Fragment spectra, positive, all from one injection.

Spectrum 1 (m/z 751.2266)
strong (>30%): 203.0526 [C6H12NaO6+] 265.0683 [C11H14NaO6+] 347.0946 [C12H20NaO10+] 427.1208 [C17H24NaO11+] 589.1740 [C23H34NaO16+] 751.2267 [C29H44NaO21+ (precursor)]
medium (5-30%): 233.0413 [C10H10NaO5+] 247.0581 [C11H12NaO5+] 557.1487 [C22H30NaO15+] 746.9687
weak (<5%): 484.7715
Call: Ion C29H44NaO21+, likely [M+Na]+ of C29H44O21; structure open. Class: Prenol lipids. Estimated probability 0.96. RT = 3.3 min

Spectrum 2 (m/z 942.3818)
strong (>30%): 85.0290 [C4H5O2+] 121.0650 [C8H9O+] 145.0495 [C6H9O4+] 163.0602 [C6H11O5+] 187.0753 [C12H11O2+] 205.0860 [C12H13O3+] 265.1068 [C14H17O5+]
medium (5-30%): 97.0288 [C5H5O2+] 127.0392 [C6H7O3+] 179.0696 [C10H11O3+] 229.0856 [C14H13O3+] 247.0965 [C14H15O4+] 301.1286 [C14H21O7+] 325.1129 [C12H21O10+]
weak (<5%): 91.0395 [C3H7O3+]
Call: Composition C40H64NO24+; not identified further. This ion alone may not settle the call. Estimated probability 0.95. RT = 3.3 min

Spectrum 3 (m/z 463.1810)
strong (>30%): 85.0289 [C4H5O2+] 121.0650 [C8H9O+] 127.0391 [C6H7O3+] 145.0495 [C6H9O4+]
medium (5-30%): 69.0341 [C4H5O+] 91.0395 [C3H7O3+] 97.0289 [C5H5O2+] 109.0287 [C6H5O2+] 163.0601 [C6H11O5+] 187.0754 [C12H11O2+] 205.0862 [C12H13O3+] 229.0854 [C14H13O3+] 247.0963 [C14H15O4+]
weak (<5%): 61.0294 [C2H5O2+] 179.0703 [C10H11O3+] 265.1078 [C14H17O5+]
Call: Ion C20H31O12+, likely [M+H]+ of C20H30O12; structure open. Estimated probability 0.75. RT = 3.4 min

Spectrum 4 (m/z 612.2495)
strong (>30%): 151.0389 [C8H7O3+] 165.0546 [C9H9O3+] 225.0755 [C11H13O5+]
medium (5-30%): 193.0504 [C10H9O4+] 207.0649 [C11H11O4+] 211.0612 [C10H11O5+] 243.0883
weak (<5%): 361.1728
Call: Ion C25H42NO16+, likely [M+NH4]+ of C25H38O16; structure open. Estimated probability 0.93. RT = 3.5 min.
Structure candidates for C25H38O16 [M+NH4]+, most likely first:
  C=CC1C(OC2OC(CO)C(O)C(O)C2O)OC=C(C(=O)OC)C1CC(=O)OCC1OC(OCC)C(O)C(O)C1O (in silico): 10%
  other: 90%

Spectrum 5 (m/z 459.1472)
strong (>30%): 279.0837 [C12H16NaO6+] 297.0944 [C12H18NaO7+] 459.1478 [C18H28NaO12+ (precursor)]
medium (5-30%): 195.0261 [C7H8NaO5+] 265.0692 [C11H14NaO6+]
Call: Ion C18H28NaO12+, likely [M+Na]+ of C18H28O12; structure open. Class: Prenol lipids. Estimated probability 0.95. RT = 3.5 min

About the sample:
Sample origin: Osmanthus fragrans
Mass spectrometer: Orbitrap Fusion
Setting: botanical garden, adult live plants
Material: leaf
Data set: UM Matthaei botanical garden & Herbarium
Tags: Plant peptides
Accession: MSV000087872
